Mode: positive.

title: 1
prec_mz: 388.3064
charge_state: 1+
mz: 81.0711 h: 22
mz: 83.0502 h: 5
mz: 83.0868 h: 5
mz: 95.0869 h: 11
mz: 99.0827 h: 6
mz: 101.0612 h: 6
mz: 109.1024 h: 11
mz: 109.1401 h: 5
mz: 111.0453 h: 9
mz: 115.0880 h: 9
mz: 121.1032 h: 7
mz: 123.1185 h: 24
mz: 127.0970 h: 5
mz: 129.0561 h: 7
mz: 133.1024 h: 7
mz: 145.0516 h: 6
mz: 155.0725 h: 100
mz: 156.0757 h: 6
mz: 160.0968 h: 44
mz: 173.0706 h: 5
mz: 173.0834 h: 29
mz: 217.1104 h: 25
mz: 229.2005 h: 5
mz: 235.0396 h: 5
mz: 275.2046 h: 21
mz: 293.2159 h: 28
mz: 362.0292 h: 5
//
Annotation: No confident match or formula. RT 4.7 min.

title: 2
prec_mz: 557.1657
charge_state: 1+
mz: 127.0410 h: 2
mz: 145.0305 h: 19 label: C6H6FO3+
mz: 146.0335 h: 2
mz: 147.0461 h: 4 label: C6H8FO3+
mz: 169.0497 h: 13 label: C8H9O4+
mz: 177.0547 h: 100 label: C10H9O3+
mz: 178.0584 h: 13
mz: 303.0905 h: 2
mz: 345.1005 h: 2
//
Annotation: C22H22FN10O7+ fits the precursor and fragments; [M+H]+ of C22H21FN10O7. Structure not assigned. RT 4.6 min.

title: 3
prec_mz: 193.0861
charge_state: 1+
mz: 79.0549 h: 3 label: C6H7+
mz: 103.0547 h: 3 label: C8H7+
mz: 105.0703 h: 43 label: C8H9+
mz: 106.0736 h: 4
mz: 115.0546 h: 7 label: C9H7+
mz: 133.0649 h: 66 label: C9H9O+
mz: 134.0682 h: 7
mz: 135.0441 h: 11 label: C8H7O2+
mz: 143.0604 h: 4
mz: 161.0597 h: 100 label: C10H9O2+
mz: 162.0630 h: 13
mz: 166.0500 h: 3
mz: 193.0859 h: 9 label: C11H13O3+ (precursor)
//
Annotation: Level 2: Sinapyl alcohol | C11H14O4 | [M+H-H2O]+ | COc1cc(C=CCO)cc(OC)c1O Regioisomers cannot be ruled out by MS2. Compound class: Benzenoids > Phenols. RT 4.3 min.

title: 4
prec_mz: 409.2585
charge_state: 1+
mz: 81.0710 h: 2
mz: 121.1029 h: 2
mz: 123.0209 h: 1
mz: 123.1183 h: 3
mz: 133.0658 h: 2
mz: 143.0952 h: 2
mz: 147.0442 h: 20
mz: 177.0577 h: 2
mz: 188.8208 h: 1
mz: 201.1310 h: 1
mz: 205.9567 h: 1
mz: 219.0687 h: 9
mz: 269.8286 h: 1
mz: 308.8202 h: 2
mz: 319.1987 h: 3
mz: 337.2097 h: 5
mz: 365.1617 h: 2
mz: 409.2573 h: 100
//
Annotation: Not annotated. RT 4.6 min.

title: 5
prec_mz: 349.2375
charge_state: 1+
mz: 79.0557 h: 8
mz: 81.0705 h: 19 label: C6H9+
mz: 91.0546 h: 11 label: C7H7+
mz: 93.0705 h: 19 label: C7H9+
mz: 95.0861 h: 14 label: C7H11+
mz: 105.0703 h: 18 label: C8H9+
mz: 107.0869 h: 13
mz: 109.0663 h: 7
mz: 109.1026 h: 8
mz: 119.0858 h: 15 label: C9H11+
mz: 121.0651 h: 13 label: C8H9O+
mz: 121.1016 h: 13 label: C9H13+
mz: 123.0823 h: 7
mz: 131.0857 h: 16 label: C10H11+
mz: 133.1013 h: 21 label: C10H13+
mz: 135.1186 h: 8
mz: 145.1033 h: 13
mz: 147.1187 h: 12
mz: 149.0979 h: 7
mz: 151.1132 h: 6
mz: 159.1190 h: 10
mz: 163.1140 h: 9
mz: 173.1352 h: 10
mz: 257.1899 h: 16 label: C18H25O+
mz: 275.2004 h: 100 label: C18H27O2+
mz: 276.2047 h: 24
mz: 293.2152 h: 7
mz: 349.2367 h: 34 label: C21H33O4+ (precursor)
//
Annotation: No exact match. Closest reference: FA 18:2;O3 ([M+H-2H2O]+ 293.2111), shifted by +56.0262 (+C3H4O). That gives C21H33O4+. The scaffold is a hypothesis. RT 4.7 min.

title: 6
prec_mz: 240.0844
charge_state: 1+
mz: 81.0714 h: 5
mz: 83.0866 h: 2
mz: 86.0616 h: 6
mz: 87.0446 h: 61 label: C4H7O2+
mz: 88.0487 h: 2
mz: 91.0555 h: 3
mz: 93.0715 h: 7
mz: 95.0870 h: 9
mz: 107.0871 h: 8
mz: 109.1027 h: 6
mz: 111.0459 h: 5
mz: 121.1016 h: 9
mz: 123.1184 h: 2
mz: 135.1187 h: 5
mz: 151.1135 h: 3
mz: 158.0812 h: 26 label: C7H12NO3+
mz: 163.1126 h: 3
mz: 172.0969 h: 100 label: C8H14NO3+
mz: 173.1028 h: 11
mz: 177.1664 h: 8
mz: 181.1237 h: 3
mz: 187.1498 h: 3
mz: 191.1084 h: 3
mz: 205.1614 h: 6
mz: 209.0598 h: 69
mz: 210.0657 h: 6
mz: 223.1696 h: 15
mz: 240.0882 h: 8
//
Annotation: Ion C9H15NNaO5+, likely [M+Na]+ of C9H15NO5; structure open. Class: Carboxylic acids and derivatives. This ion alone may not settle the call. Confidence 0.92. RT 4.5 min.

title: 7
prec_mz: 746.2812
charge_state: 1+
mz: 91.0547 h: 2
mz: 107.0495 h: 4 label: C7H7O+
mz: 119.0493 h: 8 label: C8H7O+
mz: 147.0440 h: 100 label: C9H7O2+
mz: 148.0473 h: 11
mz: 167.0703 h: 8 label: C9H11O3+
mz: 229.0858 h: 5 label: C14H13O3+
mz: 231.1013 h: 5 label: C14H15O3+
mz: 263.1062 h: 3
mz: 291.1013 h: 5 label: C19H15O3+
mz: 308.1046 h: 3
mz: 319.0964 h: 3
mz: 323.1270 h: 4
mz: 331.0824 h: 2
mz: 336.0989 h: 3
mz: 337.1052 h: 3
mz: 351.1224 h: 11 label: C21H19O5+
mz: 352.1279 h: 4
mz: 353.0999 h: 3
mz: 368.1249 h: 6
mz: 369.1302 h: 2
mz: 383.1486 h: 62 label: C22H23O6+
mz: 384.1522 h: 17
//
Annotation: Ion C40H44NO13+, likely [M+NH4]+ of C40H40O13; structure open. Confidence 0.98. RT 4.4 min.
Chance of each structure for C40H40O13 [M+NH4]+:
COc1cc(C2OC(c3cc(OC)c(O)c(OC)c3)C(COC(=O)C=Cc3ccc(O)cc3)C2COC(=O)C=Cc2ccc(O)cc2)cc(OC)c1O: 0.30
COc1cc(C2OC(c3cc(OC)c(O)c(OC)c3)C(COC(=O)C=Cc3ccc(O)cc3)C2COC(=O)C=Cc2ccc(O)cc2)cc(CO)c1O: 0.07
other: 0.63

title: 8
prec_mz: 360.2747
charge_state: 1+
mz: 81.0705 h: 18 label: C6H9+
mz: 83.0506 h: 8
mz: 85.0662 h: 7
mz: 93.0714 h: 13
mz: 95.0871 h: 23
mz: 99.0456 h: 9
mz: 99.0820 h: 58
mz: 107.0871 h: 9
mz: 109.1016 h: 21 label: C8H13+
mz: 119.0873 h: 11
mz: 123.0816 h: 6 label: C8H11O+
mz: 125.0980 h: 8
mz: 133.1031 h: 9
mz: 135.1185 h: 7
mz: 137.0979 h: 13
mz: 149.1346 h: 11
mz: 151.1119 h: 46 label: C10H15O+
mz: 155.1070 h: 22 label: C9H15O2+
mz: 159.1166 h: 12 label: C12H15+
mz: 167.1450 h: 10
mz: 171.1406 h: 10
mz: 173.1174 h: 18 label: C9H17O3+
mz: 177.1274 h: 13 label: C12H17O+
mz: 189.1150 h: 8
mz: 195.1380 h: 34 label: C12H19O2+
mz: 275.2006 h: 20 label: C18H27O2+
mz: 293.2109 h: 100 label: C18H29O3+
mz: 294.2145 h: 22
//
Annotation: Ion C19H38NO5+, likely [M+NH4]+ of C19H34O5; structure open. Confidence 0.98. RT 4.7 min.

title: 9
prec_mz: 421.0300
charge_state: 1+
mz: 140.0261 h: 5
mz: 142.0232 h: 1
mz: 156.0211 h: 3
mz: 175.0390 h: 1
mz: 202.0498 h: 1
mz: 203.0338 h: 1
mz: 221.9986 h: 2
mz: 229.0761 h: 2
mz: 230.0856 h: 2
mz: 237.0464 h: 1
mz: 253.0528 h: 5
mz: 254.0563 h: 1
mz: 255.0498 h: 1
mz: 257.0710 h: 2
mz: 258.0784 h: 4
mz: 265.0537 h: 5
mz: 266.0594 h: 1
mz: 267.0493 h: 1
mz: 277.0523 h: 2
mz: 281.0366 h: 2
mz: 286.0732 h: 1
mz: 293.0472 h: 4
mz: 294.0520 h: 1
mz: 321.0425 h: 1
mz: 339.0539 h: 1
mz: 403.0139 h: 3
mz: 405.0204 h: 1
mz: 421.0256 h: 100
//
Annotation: Unassigned. RT 4.5 min.

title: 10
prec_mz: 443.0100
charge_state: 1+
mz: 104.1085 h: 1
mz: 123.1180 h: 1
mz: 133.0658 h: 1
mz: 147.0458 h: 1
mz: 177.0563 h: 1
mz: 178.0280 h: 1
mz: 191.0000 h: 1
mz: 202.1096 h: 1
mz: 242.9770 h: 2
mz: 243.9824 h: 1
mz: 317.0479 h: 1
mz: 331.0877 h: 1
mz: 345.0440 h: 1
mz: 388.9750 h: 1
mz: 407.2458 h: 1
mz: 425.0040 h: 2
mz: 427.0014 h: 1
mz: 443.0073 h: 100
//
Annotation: Unassigned. RT 4.5 min.

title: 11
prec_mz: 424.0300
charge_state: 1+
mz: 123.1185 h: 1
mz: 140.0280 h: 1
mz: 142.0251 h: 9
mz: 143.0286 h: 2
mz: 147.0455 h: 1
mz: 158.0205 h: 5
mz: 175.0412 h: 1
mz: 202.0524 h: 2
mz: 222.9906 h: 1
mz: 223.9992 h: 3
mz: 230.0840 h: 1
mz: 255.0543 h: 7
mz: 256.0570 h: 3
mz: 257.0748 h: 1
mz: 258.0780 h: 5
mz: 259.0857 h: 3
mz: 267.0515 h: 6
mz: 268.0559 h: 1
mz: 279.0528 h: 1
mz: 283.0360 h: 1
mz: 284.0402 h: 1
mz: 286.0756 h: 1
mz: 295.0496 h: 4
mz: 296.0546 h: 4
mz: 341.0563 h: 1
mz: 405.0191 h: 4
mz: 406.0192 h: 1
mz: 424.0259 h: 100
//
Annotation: Unassigned. RT 4.5 min.

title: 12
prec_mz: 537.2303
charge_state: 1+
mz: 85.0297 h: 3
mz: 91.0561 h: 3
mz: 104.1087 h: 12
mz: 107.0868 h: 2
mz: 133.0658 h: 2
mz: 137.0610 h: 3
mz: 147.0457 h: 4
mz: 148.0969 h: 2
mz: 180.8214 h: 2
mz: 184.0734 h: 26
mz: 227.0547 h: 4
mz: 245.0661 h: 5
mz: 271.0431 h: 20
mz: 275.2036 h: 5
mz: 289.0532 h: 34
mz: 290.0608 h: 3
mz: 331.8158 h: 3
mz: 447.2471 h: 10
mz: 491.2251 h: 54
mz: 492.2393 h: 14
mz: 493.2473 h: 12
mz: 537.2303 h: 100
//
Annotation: No confident match or formula. RT 4.3 min.

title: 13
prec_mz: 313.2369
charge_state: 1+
mz: 79.0549 h: 22 label: C6H7+
mz: 81.0705 h: 50 label: C6H9+
mz: 83.0861 h: 26 label: C6H11+
mz: 93.0703 h: 43 label: C7H9+
mz: 95.0860 h: 47 label: C7H11+
mz: 97.0663 h: 16
mz: 97.1017 h: 36 label: C7H13+
mz: 105.0713 h: 16
mz: 107.0858 h: 36 label: C8H11+
mz: 109.1014 h: 45 label: C8H13+
mz: 111.0808 h: 22 label: C7H11O+
mz: 119.0858 h: 29 label: C9H11+
mz: 121.1012 h: 51 label: C9H13+
mz: 123.0820 h: 22
mz: 125.0978 h: 31
mz: 133.1013 h: 20 label: C10H13+
mz: 135.1186 h: 19
mz: 137.0980 h: 48
mz: 139.1119 h: 31 label: C9H15O+
mz: 147.1190 h: 20
mz: 149.1344 h: 18
mz: 161.0619 h: 16
mz: 223.0752 h: 22
mz: 249.2219 h: 27 label: C17H29O+
mz: 277.2162 h: 100 label: C18H29O2+
mz: 283.0961 h: 78
mz: 295.2267 h: 96 label: C18H31O3+
mz: 296.2296 h: 28
//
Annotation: The ion is C18H33O4+. Confidence 1.00. RT 4.5 min.

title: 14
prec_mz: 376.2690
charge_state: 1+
mz: 81.0706 h: 46 label: C6H9+
mz: 83.0870 h: 13
mz: 91.0558 h: 12
mz: 93.0705 h: 27 label: C7H9+
mz: 95.0862 h: 22 label: C7H11+
mz: 99.0819 h: 16
mz: 107.0861 h: 22 label: C8H11+
mz: 109.1027 h: 27
mz: 111.0820 h: 13
mz: 119.0871 h: 12
mz: 121.1031 h: 12
mz: 123.1183 h: 13
mz: 133.1015 h: 19 label: C10H13+
mz: 135.1187 h: 23
mz: 147.1189 h: 13
mz: 149.1326 h: 59 label: C11H17+
mz: 151.1136 h: 12
mz: 155.1087 h: 26
mz: 159.1192 h: 23
mz: 173.1173 h: 81 label: C9H17O3+
mz: 177.1297 h: 18
mz: 195.1380 h: 100 label: C12H19O2+
mz: 196.1441 h: 16
mz: 213.1485 h: 50 label: C12H21O3+
mz: 275.2043 h: 13
mz: 277.2161 h: 45 label: C18H29O2+
mz: 278.2246 h: 12 label: C18H30O2+•
mz: 295.2319 h: 26
//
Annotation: Ion C19H38NO6+, likely [M+NH4]+ of C19H34O6; structure open. Confidence 0.94. RT 4.5 min.

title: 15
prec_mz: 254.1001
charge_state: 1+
mz: 81.0706 h: 5 label: C6H9+
mz: 86.0614 h: 4
mz: 87.0447 h: 55 label: C4H7O2+
mz: 88.0487 h: 3
mz: 93.0711 h: 3
mz: 95.0870 h: 7
mz: 101.0613 h: 7
mz: 107.0872 h: 5
mz: 109.1028 h: 4
mz: 121.1014 h: 6 label: C9H13+
mz: 127.0766 h: 2
mz: 135.1186 h: 3
mz: 149.1345 h: 3
mz: 172.0969 h: 100 label: C8H14NO3+
mz: 173.1007 h: 10
mz: 186.1124 h: 10 label: C9H16NO3+
mz: 194.0796 h: 7 label: C8H13NNaO3+
mz: 195.1396 h: 3
mz: 204.9360 h: 3
mz: 232.9321 h: 4
mz: 237.1848 h: 7
mz: 254.0996 h: 13 label: C10H17NNaO5+ (precursor)
//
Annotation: Ion C10H17NNaO5+, likely [M+Na]+ of C10H17NO5; structure open. Class: Carboxylic acids and derivatives. This ion alone may not settle the call. Confidence 0.91. RT 4.6 min.

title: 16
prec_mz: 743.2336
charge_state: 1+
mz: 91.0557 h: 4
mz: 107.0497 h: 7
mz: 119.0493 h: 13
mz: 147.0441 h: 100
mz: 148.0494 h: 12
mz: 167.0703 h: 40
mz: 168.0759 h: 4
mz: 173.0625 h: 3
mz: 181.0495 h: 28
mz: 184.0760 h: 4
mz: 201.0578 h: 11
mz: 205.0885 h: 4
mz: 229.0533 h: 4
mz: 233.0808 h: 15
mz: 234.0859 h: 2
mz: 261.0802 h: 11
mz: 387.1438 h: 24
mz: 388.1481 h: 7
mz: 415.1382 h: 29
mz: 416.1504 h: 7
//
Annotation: Unknown. RT 4.4 min.

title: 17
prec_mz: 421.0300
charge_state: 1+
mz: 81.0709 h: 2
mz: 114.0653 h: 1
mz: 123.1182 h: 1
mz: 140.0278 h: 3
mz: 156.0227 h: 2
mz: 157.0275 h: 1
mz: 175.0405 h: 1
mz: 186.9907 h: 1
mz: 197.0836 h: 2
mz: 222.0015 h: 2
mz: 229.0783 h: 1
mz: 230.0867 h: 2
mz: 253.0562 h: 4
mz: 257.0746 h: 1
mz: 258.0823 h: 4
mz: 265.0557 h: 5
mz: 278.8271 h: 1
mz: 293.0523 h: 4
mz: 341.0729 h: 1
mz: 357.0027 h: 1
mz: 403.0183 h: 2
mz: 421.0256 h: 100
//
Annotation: Unassigned. RT 4.7 min.

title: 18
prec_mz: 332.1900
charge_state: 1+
mz: 79.0554 h: 3 label: C6H7+
mz: 81.0705 h: 15 label: C6H9+
mz: 83.0870 h: 5
mz: 87.0450 h: 3
mz: 91.0557 h: 5
mz: 93.0706 h: 6 label: C7H9+
mz: 95.0861 h: 13 label: C7H11+
mz: 105.0712 h: 3 label: C8H9+
mz: 107.0859 h: 7 label: C8H11+
mz: 108.0130 h: 4
mz: 109.1015 h: 13 label: C8H13+
mz: 119.0860 h: 8 label: C9H11+
mz: 121.1027 h: 5
mz: 123.1173 h: 9 label: C9H15+
mz: 126.0221 h: 100 label: C2H8NO3S+
mz: 128.0196 h: 4
mz: 133.1012 h: 9 label: C10H13+
mz: 137.0617 h: 9
mz: 137.0970 h: 2 label: C9H13O+
mz: 147.1188 h: 5
mz: 167.0707 h: 10
mz: 189.1665 h: 12
mz: 207.1741 h: 9 label: C14H23O+
mz: 332.1886 h: 10 label: C16H30NO4S+ (precursor)
//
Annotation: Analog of FA 18:2 amide of taurine; mass difference -56.0626, -C4H8. Formula C16H29NO4S, [M+H]+. Likely change: C4H8 fewer (shorter chain). The formula is firmer than the structure. RT 4.5 min.

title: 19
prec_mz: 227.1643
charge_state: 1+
mz: 79.0556 h: 27
mz: 81.0705 h: 100 label: C6H9+
mz: 83.0870 h: 41
mz: 85.0662 h: 15
mz: 90.9773 h: 33
mz: 91.0558 h: 15
mz: 93.0704 h: 57 label: C7H9+
mz: 95.0860 h: 76 label: C7H11+
mz: 97.0663 h: 20
mz: 97.1017 h: 29 label: C7H13+
mz: 107.0858 h: 42 label: C8H11+
mz: 109.1017 h: 24 label: C8H13+
mz: 111.0820 h: 16
mz: 117.0714 h: 12
mz: 121.1030 h: 34
mz: 123.1185 h: 14
mz: 131.0873 h: 15
mz: 133.1032 h: 21
mz: 135.1170 h: 50 label: C10H15+
mz: 149.1327 h: 23 label: C11H17+
mz: 155.0596 h: 7
mz: 159.1170 h: 25 label: C12H15+
mz: 163.1481 h: 26 label: C12H19+
mz: 170.0836 h: 47
mz: 173.1356 h: 13
mz: 177.1297 h: 12
mz: 181.1609 h: 11
mz: 209.1534 h: 21 label: C13H21O2+
//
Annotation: The ion is C13H23O3+. Confidence 1.00. RT 4.3 min.

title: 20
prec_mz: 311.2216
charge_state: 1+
mz: 79.0557 h: 11
mz: 81.0706 h: 24 label: C6H9+
mz: 93.0703 h: 17 label: C7H9+
mz: 95.0507 h: 34
mz: 95.0861 h: 24 label: C7H11+
mz: 97.0664 h: 9
mz: 97.1028 h: 10
mz: 105.0706 h: 11 label: C8H9+
mz: 107.0861 h: 21 label: C8H11+
mz: 109.1028 h: 16
mz: 111.0446 h: 21 label: C6H7O2+
mz: 119.0873 h: 16
mz: 121.1030 h: 15
mz: 131.0874 h: 9
mz: 133.1012 h: 19 label: C10H13+
mz: 135.0810 h: 14 label: C9H11O+
mz: 139.1120 h: 14 label: C9H15O+
mz: 145.1034 h: 10
mz: 147.1174 h: 12 label: C11H15+
mz: 163.1141 h: 9
mz: 177.1302 h: 13
mz: 195.1409 h: 10
mz: 207.1380 h: 12 label: C13H19O2+
mz: 237.1486 h: 41 label: C14H21O3+
mz: 275.2008 h: 48 label: C18H27O2+
mz: 276.2044 h: 11
mz: 293.2110 h: 100 label: C18H29O3+
mz: 294.2147 h: 24
//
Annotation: The ion is C18H31O4+. Confidence 1.00. RT 4.6 min.

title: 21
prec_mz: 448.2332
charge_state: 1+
mz: 81.0350 h: 4
mz: 83.0506 h: 2
mz: 105.0713 h: 2
mz: 107.0871 h: 2
mz: 111.0445 h: 3
mz: 129.0547 h: 3
mz: 133.0649 h: 100 label: C9H9O+
mz: 134.0683 h: 11
mz: 151.0755 h: 5 label: C9H11O2+
mz: 155.0724 h: 6
mz: 173.0833 h: 2
mz: 279.1226 h: 7 label: C15H19O5+
mz: 297.1333 h: 28 label: C15H21O6+
mz: 298.1373 h: 6
mz: 433.2060 h: 7
//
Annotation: Ion C24H34NO7+, likely [M+NH4]+ of C24H30O7; structure open. Class: Benzene and substituted derivatives. Confidence 0.91. RT 4.7 min.

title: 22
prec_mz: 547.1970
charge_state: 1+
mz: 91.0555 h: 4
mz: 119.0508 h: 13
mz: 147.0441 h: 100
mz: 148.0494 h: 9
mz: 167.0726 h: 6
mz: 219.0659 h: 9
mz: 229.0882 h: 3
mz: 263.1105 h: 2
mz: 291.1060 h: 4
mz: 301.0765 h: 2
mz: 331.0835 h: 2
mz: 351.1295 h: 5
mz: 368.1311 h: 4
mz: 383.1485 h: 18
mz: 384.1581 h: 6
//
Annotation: Unknown. RT 4.6 min.

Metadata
Organism: Zea mays
Instrument: Q-Exactive
Method: Q-Exactive LC-MS/MS
Health: healthy
Study: 3D-Maize I
